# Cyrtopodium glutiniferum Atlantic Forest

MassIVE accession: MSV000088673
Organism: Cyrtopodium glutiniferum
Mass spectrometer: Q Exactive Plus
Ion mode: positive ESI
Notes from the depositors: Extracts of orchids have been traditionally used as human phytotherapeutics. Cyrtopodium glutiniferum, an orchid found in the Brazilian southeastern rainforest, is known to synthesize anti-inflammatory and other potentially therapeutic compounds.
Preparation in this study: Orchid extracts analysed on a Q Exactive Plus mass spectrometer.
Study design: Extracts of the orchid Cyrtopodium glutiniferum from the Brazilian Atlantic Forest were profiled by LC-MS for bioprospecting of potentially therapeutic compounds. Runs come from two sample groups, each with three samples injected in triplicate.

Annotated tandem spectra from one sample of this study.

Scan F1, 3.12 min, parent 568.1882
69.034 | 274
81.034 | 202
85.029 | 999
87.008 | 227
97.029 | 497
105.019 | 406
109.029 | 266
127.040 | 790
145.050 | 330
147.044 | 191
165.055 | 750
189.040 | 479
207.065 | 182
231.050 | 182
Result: Likely formula C22H30O16 ([M+NH4]+, ion C22H34NO16+). Class: Organooxygen compounds.
Peak assignments: m/z 69.034 C4H5O+; m/z 81.034 C5H5O+; m/z 85.029 C4H5O2+; m/z 87.008 C3H3O3+; m/z 97.029 C5H5O2+; m/z 105.019 C3H5O4+; m/z 109.029 C6H5O2+; m/z 127.040 C6H7O3+; m/z 145.050 C6H9O4+; m/z 147.044 C9H7O2+; m/z 165.055 C9H9O3+; m/z 189.040 C7H9O6+; m/z 207.065 C11H11O4+; m/z 231.050 C9H11O7+

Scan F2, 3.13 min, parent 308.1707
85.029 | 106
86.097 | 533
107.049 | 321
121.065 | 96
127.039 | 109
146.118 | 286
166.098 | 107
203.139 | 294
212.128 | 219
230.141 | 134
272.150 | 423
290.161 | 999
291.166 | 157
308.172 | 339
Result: Likely formula C13H25NO7 ([M+H]+, ion C13H26NO7+).
Peak assignments: m/z 85.029 C4H5O2+; m/z 86.097 C5H12N+; m/z 107.049 C7H7O+; m/z 121.065 C8H9O+; m/z 127.039 C6H7O3+; m/z 146.118 C7H16NO2+; m/z 212.128 C11H18NO3+; m/z 272.150 C13H22NO5+; m/z 290.161 C13H24NO6+; m/z 308.172 precursor

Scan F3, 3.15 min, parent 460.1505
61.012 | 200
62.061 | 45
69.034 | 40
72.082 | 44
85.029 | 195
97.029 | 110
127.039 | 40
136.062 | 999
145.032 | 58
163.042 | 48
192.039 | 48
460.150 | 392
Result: Likely formula C17H25N5O8S ([M+H]+, ion C17H26N5O8S+).
Peak assignments: m/z 61.012 C2H5S+; m/z 62.061 C2H8NO+; m/z 69.034 C4H5O+; m/z 72.082 C4H10N+; m/z 85.029 C4H5O2+; m/z 97.029 C5H5O2+; m/z 127.039 C6H7O3+; m/z 136.062 C5H6N5+; m/z 145.032 C6H9O2S+; m/z 163.042 C6H11O3S+; m/z 460.150 precursor
Chance of each structure for C17H25N5O8S [M+H]+: CSCC1OC(n2cnc3c(N)ncnc32)C(O)C1OC1OC(CO)C(O)C(O)C1O (in silico), p=0.05; CSCC1OC(n2cnc3c(N)ncnc32)C(OC2OC(CO)C(O)C(O)C2O)C1O (in silico), p=0.05; something else, p=0.90

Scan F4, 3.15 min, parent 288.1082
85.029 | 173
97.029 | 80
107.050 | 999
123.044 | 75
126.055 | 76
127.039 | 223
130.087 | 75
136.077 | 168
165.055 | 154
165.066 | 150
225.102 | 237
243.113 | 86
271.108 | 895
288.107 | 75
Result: Ion formula C12H18NO7+; adduct and structure open. This ion alone may not settle the call.
Peak assignments: m/z 85.029 C4H5O2+; m/z 97.029 C5H5O2+; m/z 107.050 C7H7O+; m/z 123.044 C7H7O2+; m/z 126.055 C6H8NO2+; m/z 127.039 C6H7O3+; m/z 130.087 C6H12NO2+; m/z 136.077 C8H10NO+; m/z 165.055 C9H9O3+; m/z 288.107 precursor

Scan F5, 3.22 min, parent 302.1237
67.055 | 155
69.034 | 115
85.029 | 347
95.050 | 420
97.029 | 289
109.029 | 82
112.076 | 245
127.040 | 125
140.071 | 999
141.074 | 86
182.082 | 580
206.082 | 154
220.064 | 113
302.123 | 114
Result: Ion formula C13H20NO7+; adduct and structure open.
Peak assignments: m/z 67.055 C5H7+; m/z 69.034 C4H5O+; m/z 85.029 C4H5O2+; m/z 95.050 C6H7O+; m/z 97.029 C5H5O2+; m/z 109.029 C6H5O2+; m/z 112.076 C6H10NO+; m/z 127.040 C6H7O3+; m/z 140.071 C7H10NO2+; m/z 182.082 C9H12NO3+; m/z 206.082 C11H12NO3+; m/z 302.123 precursor

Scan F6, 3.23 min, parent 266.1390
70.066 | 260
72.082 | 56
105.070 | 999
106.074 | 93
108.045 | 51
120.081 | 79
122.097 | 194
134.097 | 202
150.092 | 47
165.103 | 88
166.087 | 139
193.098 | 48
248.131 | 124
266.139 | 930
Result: Ion formula C14H20NO4+; adduct and structure open.
Peak assignments: m/z 70.066 C4H8N+; m/z 72.082 C4H10N+; m/z 105.070 C8H9+; m/z 108.045 C6H6NO+; m/z 120.081 C8H10N+; m/z 122.097 C8H12N+; m/z 134.097 C9H12N+; m/z 150.092 C9H12NO+; m/z 166.087 C9H12NO2+; m/z 266.139 precursor

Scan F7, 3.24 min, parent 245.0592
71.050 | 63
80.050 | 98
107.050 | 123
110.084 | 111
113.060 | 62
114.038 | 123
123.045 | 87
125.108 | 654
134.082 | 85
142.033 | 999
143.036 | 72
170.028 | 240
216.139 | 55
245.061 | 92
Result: Likely formula C9H12N2O4S ([M+H]+, ion C9H13N2O4S+).
Peak assignments: m/z 71.050 C4H7O+; m/z 80.050 C5H6N+; m/z 107.050 C7H7O+; m/z 113.060 C6H9O2+; m/z 114.038 C5H8NS+; m/z 123.045 C7H7O2+; m/z 125.108 C7H13N2+; m/z 142.033 C6H8NOS+; m/z 170.028 C7H8NO2S+; m/z 245.061 precursor

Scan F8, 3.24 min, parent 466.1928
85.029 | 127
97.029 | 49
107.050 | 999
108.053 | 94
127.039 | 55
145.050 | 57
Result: Likely formula C19H28O12 ([M+NH4]+, ion C19H32NO12+). Class: Organooxygen compounds.
Peak assignments: m/z 85.029 C4H5O2+; m/z 97.029 C5H5O2+; m/z 107.050 C7H7O+; m/z 127.039 C6H7O3+; m/z 145.050 C6H9O4+

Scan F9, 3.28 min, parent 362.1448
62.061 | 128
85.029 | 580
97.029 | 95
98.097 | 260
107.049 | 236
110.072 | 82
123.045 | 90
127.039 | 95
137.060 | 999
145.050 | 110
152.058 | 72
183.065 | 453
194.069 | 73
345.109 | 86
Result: Ion formula C15H24NO9+; adduct and structure open.
Peak assignments: m/z 85.029 C4H5O2+; m/z 97.029 C5H5O2+; m/z 107.049 C7H7O+; m/z 123.045 C7H7O2+; m/z 127.039 C6H7O3+; m/z 137.060 C8H9O2+; m/z 145.050 C6H9O4+

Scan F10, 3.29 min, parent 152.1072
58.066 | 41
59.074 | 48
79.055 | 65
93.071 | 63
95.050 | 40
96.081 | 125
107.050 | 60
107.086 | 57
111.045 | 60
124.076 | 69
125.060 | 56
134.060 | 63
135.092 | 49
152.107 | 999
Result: Ion formula C9H14NO+; adduct and structure open. This ion alone may not settle the call.
Peak assignments: m/z 58.066 C3H8N+; m/z 79.055 C6H7+; m/z 93.071 C7H9+; m/z 95.050 C6H7O+; m/z 96.081 C6H10N+; m/z 107.050 C7H7O+; m/z 107.086 C8H11+; m/z 124.076 C7H10NO+; m/z 152.107 precursor

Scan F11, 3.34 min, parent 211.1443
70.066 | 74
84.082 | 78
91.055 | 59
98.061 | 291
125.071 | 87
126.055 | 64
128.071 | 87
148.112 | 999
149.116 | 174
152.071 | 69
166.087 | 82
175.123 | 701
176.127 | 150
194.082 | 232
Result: Ion formula C11H19N2O2+; adduct and structure open.
Peak assignments: m/z 70.066 C4H8N+; m/z 84.082 C5H10N+; m/z 91.055 C7H7+; m/z 98.061 C5H8NO+; m/z 125.071 C6H9N2O+; m/z 126.055 C6H8NO2+; m/z 128.071 C6H10NO2+; m/z 148.112 C10H14N+; m/z 152.071 C8H10NO2+; m/z 166.087 C9H12NO2+; m/z 175.123 C11H15N2+

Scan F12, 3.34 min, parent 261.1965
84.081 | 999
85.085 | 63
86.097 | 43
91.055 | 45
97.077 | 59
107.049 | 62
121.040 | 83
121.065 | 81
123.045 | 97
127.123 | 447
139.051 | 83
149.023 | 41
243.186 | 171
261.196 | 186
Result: Best ion formula, uncertain: C16H25N2O+.
Peak assignments: m/z 84.081 C5H10N+; m/z 86.097 C5H12N+; m/z 91.055 C7H7+; m/z 97.077 C5H9N2+; m/z 107.049 C7H7O+; m/z 121.040 C6H5N2O+; m/z 121.065 C8H9O+; m/z 127.123 C7H15N2+; m/z 243.186 C16H23N2+; m/z 261.196 precursor

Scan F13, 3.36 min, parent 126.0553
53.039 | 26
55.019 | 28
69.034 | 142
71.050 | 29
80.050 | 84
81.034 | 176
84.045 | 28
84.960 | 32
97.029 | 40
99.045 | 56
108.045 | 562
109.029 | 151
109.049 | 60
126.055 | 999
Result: Likely formula C6H7NO2 ([M+H]+, ion C6H8NO2+).
Peak assignments: m/z 53.039 C4H5+; m/z 55.019 C3H3O+; m/z 69.034 C4H5O+; m/z 71.050 C4H7O+; m/z 80.050 C5H6N+; m/z 81.034 C5H5O+; m/z 84.045 C4H6NO+; m/z 97.029 C5H5O2+; m/z 99.045 C5H7O2+; m/z 108.045 C6H6NO+; m/z 109.029 C6H5O2+; m/z 126.055 precursor
Chance of each structure for C6H7NO2 [M+H]+: 4-iminocyclohexa-1,5-diene-1,3-diol, N=C1C=CC(O)=CC1O, p=0.12; 4-Aminocatechol, Nc1ccc(O)c(O)c1, p=0.11; 2-aminobenzene-1,3-diol, Nc1c(O)cccc1O, p=0.07; 3-aminobenzene-1,2-diol, Nc1cccc(O)c1O, p=0.05; aminohydroquinone, Nc1cc(O)ccc1O, p=0.04; something else, p=0.61

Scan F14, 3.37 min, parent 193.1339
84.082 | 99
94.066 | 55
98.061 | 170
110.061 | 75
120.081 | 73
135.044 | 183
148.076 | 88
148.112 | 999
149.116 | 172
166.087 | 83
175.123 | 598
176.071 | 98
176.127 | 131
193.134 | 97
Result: Ion formula C11H17N2O+; adduct and structure open.
Peak assignments: m/z 84.082 C5H10N+; m/z 94.066 C6H8N+; m/z 98.061 C5H8NO+; m/z 110.061 C6H8NO+; m/z 120.081 C8H10N+; m/z 148.076 C9H10NO+; m/z 148.112 C10H14N+; m/z 175.123 C11H15N2+; m/z 193.134 precursor

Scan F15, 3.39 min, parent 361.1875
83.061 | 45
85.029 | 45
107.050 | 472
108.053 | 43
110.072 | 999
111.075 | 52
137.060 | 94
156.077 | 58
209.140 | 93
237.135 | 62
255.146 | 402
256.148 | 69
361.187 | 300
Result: Likely formula C18H24N4O4 ([M+H]+, ion C18H25N4O4+).
Peak assignments: m/z 83.061 C4H7N2+; m/z 85.029 C4H5O2+; m/z 107.050 C7H7O+; m/z 110.072 C5H8N3+; m/z 137.060 C8H9O2+; m/z 156.077 C6H10N3O2+; m/z 209.140 C10H17N4O+; m/z 237.135 C11H17N4O2+; m/z 255.146 C11H19N4O3+; m/z 361.187 precursor

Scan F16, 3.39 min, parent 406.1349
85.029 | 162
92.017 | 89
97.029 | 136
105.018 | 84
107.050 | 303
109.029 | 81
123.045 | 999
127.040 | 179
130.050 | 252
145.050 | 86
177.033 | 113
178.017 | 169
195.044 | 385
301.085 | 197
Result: Ion formula C16H24NO11+; adduct and structure open.
Peak assignments: m/z 85.029 C4H5O2+; m/z 97.029 C5H5O2+; m/z 105.018 C3H5O4+; m/z 107.050 C7H7O+; m/z 109.029 C6H5O2+; m/z 123.045 C7H7O2+; m/z 127.040 C6H7O3+; m/z 145.050 C6H9O4+

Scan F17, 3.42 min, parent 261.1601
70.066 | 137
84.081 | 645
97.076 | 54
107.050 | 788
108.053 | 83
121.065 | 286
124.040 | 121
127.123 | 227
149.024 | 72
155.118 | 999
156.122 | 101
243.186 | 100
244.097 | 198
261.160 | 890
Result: Ion formula C15H21N2O2+; adduct and structure open.
Peak assignments: m/z 70.066 C4H8N+; m/z 84.081 C5H10N+; m/z 97.076 C5H9N2+; m/z 107.050 C7H7O+; m/z 121.065 C8H9O+; m/z 124.040 C6H6NO2+; m/z 127.123 C7H15N2+; m/z 155.118 C8H15N2O+; m/z 261.160 precursor

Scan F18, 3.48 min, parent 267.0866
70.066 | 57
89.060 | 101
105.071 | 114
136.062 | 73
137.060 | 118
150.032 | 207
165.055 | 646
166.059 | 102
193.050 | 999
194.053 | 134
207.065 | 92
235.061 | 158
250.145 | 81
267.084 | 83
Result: Likely formula C13H14O6 ([M+H]+, ion C13H15O6+).
Peak assignments: m/z 89.060 C4H9O2+; m/z 105.071 C8H9+; m/z 137.060 C8H9O2+; m/z 150.032 C8H6O3+•; m/z 165.055 C9H9O3+; m/z 193.050 C10H9O4+; m/z 235.061 C12H11O5+; m/z 267.084 precursor

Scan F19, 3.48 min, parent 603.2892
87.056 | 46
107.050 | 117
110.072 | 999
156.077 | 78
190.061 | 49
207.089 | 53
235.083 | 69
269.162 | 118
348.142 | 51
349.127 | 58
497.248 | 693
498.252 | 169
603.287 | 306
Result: Likely formula C27H38N8O8 ([M+H]+, ion C27H39N8O8+).
Peak assignments: m/z 87.056 C3H7N2O+; m/z 107.050 C7H7O+; m/z 110.072 C5H8N3+; m/z 156.077 C6H10N3O2+; m/z 190.061 C9H8N3O2+; m/z 207.089 C9H11N4O2+; m/z 235.083 C10H11N4O3+; m/z 269.162 C12H21N4O3+; m/z 348.142 C13H22N3O8+; m/z 349.127 C14H17N6O5+; m/z 497.248 C20H33N8O7+; m/z 603.287 precursor

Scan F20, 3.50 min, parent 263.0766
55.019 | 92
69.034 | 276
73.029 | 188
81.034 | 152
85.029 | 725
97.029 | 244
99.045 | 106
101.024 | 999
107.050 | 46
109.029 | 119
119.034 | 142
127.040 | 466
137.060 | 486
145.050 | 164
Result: Ion formula C10H15O8+; adduct and structure open.
Peak assignments: m/z 55.019 C3H3O+; m/z 69.034 C4H5O+; m/z 73.029 C3H5O2+; m/z 81.034 C5H5O+; m/z 85.029 C4H5O2+; m/z 97.029 C5H5O2+; m/z 99.045 C5H7O2+; m/z 101.024 C4H5O3+; m/z 107.050 C7H7O+; m/z 109.029 C6H5O2+; m/z 119.034 C4H7O4+; m/z 127.040 C6H7O3+; m/z 137.060 C8H9O2+; m/z 145.050 C6H9O4+

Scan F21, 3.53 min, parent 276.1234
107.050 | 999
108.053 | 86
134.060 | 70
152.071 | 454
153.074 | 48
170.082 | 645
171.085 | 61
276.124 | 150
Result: Likely formula C15H17NO4 ([M+H]+, ion C15H18NO4+).
Peak assignments: m/z 107.050 C7H7O+; m/z 134.060 C8H8NO+; m/z 152.071 C8H10NO2+; m/z 170.082 C8H12NO3+; m/z 276.124 precursor

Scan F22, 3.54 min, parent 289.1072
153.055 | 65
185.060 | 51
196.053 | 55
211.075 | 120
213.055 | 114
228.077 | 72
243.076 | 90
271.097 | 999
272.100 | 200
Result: Likely formula C16H16O5 ([M+H]+, ion C16H17O5+).
Peak assignments: m/z 153.055 C8H9O3+; m/z 185.060 C12H9O2+; m/z 211.075 C14H11O2+; m/z 213.055 C13H9O3+; m/z 271.097 C16H15O4+

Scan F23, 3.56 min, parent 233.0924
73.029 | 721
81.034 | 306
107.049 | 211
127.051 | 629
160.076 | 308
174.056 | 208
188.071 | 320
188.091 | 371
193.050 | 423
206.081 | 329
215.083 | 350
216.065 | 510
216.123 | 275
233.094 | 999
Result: Ion formula C12H13N2O3+; adduct and structure open.
Peak assignments: m/z 73.029 C3H5O2+; m/z 81.034 C5H5O+; m/z 107.049 C7H7O+; m/z 127.051 C5H7N2O2+; m/z 160.076 C10H10NO+; m/z 174.056 C10H8NO2+; m/z 188.071 C11H10NO2+; m/z 206.081 C11H12NO3+; m/z 215.083 C12H11N2O2+; m/z 216.065 C12H10NO3+; m/z 233.094 precursor

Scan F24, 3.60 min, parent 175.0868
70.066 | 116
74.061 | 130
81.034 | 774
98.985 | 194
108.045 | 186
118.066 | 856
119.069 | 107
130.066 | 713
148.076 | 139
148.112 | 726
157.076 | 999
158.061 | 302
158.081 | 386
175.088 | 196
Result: Ion formula C10H11N2O+; adduct and structure open.
Peak assignments: m/z 70.066 C4H8N+; m/z 81.034 C5H5O+; m/z 108.045 C6H6NO+; m/z 118.066 C8H8N+; m/z 130.066 C9H8N+; m/z 148.076 C9H10NO+; m/z 157.076 C10H9N2+; m/z 158.061 C10H8NO+; m/z 175.088 precursor

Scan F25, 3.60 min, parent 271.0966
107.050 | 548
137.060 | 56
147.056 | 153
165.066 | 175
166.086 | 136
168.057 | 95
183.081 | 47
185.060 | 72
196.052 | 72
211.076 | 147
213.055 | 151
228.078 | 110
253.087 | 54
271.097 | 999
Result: Ion formula C16H15O4+; adduct and structure open.
Peak assignments: m/z 107.050 C7H7O+; m/z 137.060 C8H9O2+; m/z 168.057 C12H8O+•; m/z 183.081 C13H11O+; m/z 185.060 C12H9O2+; m/z 196.052 C13H8O2+•; m/z 211.076 C14H11O2+; m/z 213.055 C13H9O3+; m/z 253.087 C16H13O3+; m/z 271.097 precursor

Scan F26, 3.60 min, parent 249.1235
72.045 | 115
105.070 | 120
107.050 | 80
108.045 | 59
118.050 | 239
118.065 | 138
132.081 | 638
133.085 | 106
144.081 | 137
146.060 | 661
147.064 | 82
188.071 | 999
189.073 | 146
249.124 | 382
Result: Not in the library, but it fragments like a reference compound (CCCNC(Cc1c[nH]c2ccccc12)C(=O)O) offset by +1.9793 = +O -CH2. Ion C13H17N2O3+, neutral C13H16N2O3. Treat the relationship as a lead only.
Peak assignments: m/z 72.045 C3H6NO+; m/z 118.050 C4H8NO3+; m/z 118.065 C8H8N+; m/z 132.081 C9H10N+; m/z 144.081 C10H10N+; m/z 146.060 C9H8NO+; m/z 188.071 C11H10NO2+; m/z 249.124 precursor

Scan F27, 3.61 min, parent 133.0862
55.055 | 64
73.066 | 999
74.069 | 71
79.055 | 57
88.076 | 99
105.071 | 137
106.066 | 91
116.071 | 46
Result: Likely formula C6H12O3 ([M+H]+, ion C6H13O3+).
Peak assignments: m/z 55.055 C4H7+; m/z 73.066 C4H9O+; m/z 79.055 C6H7+

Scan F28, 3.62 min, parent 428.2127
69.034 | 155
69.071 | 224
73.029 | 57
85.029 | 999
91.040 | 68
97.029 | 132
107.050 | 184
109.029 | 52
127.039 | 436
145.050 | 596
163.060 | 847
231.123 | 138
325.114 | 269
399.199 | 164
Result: Likely formula C17H30O11 ([M+NH4]+, ion C17H34NO11+).
Peak assignments: m/z 69.034 C4H5O+; m/z 69.071 C5H9+; m/z 73.029 C3H5O2+; m/z 85.029 C4H5O2+; m/z 91.040 C3H7O3+; m/z 97.029 C5H5O2+; m/z 107.050 C7H7O+; m/z 109.029 C6H5O2+; m/z 127.039 C6H7O3+; m/z 145.050 C6H9O4+; m/z 163.060 C6H11O5+; m/z 231.123 C11H19O5+; m/z 325.114 C12H21O10+
Chance of each structure for C17H30O11 [M+NH4]+: CC(C)=CCOC1OC(COC2OC(CO)C(O)C(O)C2O)C(O)C(O)C1O, p=0.35; Lentztrehalose B, CC(C)=CCOC1C(CO)OC(OC2OC(CO)C(O)C(O)C2O)C(O)C1O, p=0.03; something else, p=0.62

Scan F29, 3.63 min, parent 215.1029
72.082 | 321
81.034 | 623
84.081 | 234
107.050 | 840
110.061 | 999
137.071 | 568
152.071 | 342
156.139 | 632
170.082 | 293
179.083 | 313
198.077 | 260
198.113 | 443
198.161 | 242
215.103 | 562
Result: Ion formula C9H15N2O4+; adduct and structure open.
Peak assignments: m/z 72.082 C4H10N+; m/z 81.034 C5H5O+; m/z 84.081 C5H10N+; m/z 107.050 C7H7O+; m/z 110.061 C6H8NO+; m/z 137.071 C7H9N2O+; m/z 152.071 C8H10NO2+; m/z 170.082 C8H12NO3+; m/z 179.083 C9H11N2O2+; m/z 198.077 C9H12NO4+; m/z 215.103 precursor

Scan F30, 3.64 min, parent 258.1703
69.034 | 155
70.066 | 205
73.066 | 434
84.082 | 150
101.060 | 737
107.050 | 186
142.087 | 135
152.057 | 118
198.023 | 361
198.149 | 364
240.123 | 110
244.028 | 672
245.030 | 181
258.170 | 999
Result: Likely formula C13H23NO4 ([M+H]+, ion C13H24NO4+).
Peak assignments: m/z 69.034 C4H5O+; m/z 70.066 C4H8N+; m/z 73.066 C4H9O+; m/z 84.082 C5H10N+; m/z 101.060 C5H9O2+; m/z 107.050 C7H7O+; m/z 142.087 C7H12NO2+; m/z 198.149 C11H20NO2+; m/z 258.170 precursor

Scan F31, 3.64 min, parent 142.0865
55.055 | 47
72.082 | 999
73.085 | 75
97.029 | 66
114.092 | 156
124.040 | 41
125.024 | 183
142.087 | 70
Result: Ion formula C7H12NO2+; adduct and structure open.
Peak assignments: m/z 55.055 C4H7+; m/z 72.082 C4H10N+; m/z 97.029 C5H5O2+; m/z 114.092 C6H12NO+; m/z 142.087 precursor

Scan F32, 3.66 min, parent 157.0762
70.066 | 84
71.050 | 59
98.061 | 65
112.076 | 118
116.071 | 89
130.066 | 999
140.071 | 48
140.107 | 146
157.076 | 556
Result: Likely formula C10H8N2 ([M+H]+, ion C10H9N2+).
Peak assignments: m/z 130.066 C9H8N+; m/z 157.076 precursor

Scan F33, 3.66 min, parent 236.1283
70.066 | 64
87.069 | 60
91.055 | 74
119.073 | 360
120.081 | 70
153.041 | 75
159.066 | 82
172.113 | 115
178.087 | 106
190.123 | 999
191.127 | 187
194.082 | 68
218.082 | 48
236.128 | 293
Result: Likely formula C13H17NO3 ([M+H]+, ion C13H18NO3+).
Peak assignments: m/z 70.066 C4H8N+; m/z 91.055 C7H7+; m/z 119.073 C8H9N+•; m/z 120.081 C8H10N+; m/z 172.113 C12H14N+; m/z 178.087 C10H12NO2+; m/z 190.123 C12H16NO+; m/z 194.082 C10H12NO3+; m/z 236.128 precursor
Chance of each structure for C13H17NO3 [M+H]+: CC(=O)C(C)NC(Cc1ccccc1)C(=O)O (in silico), p=0.19; something else, p=0.81
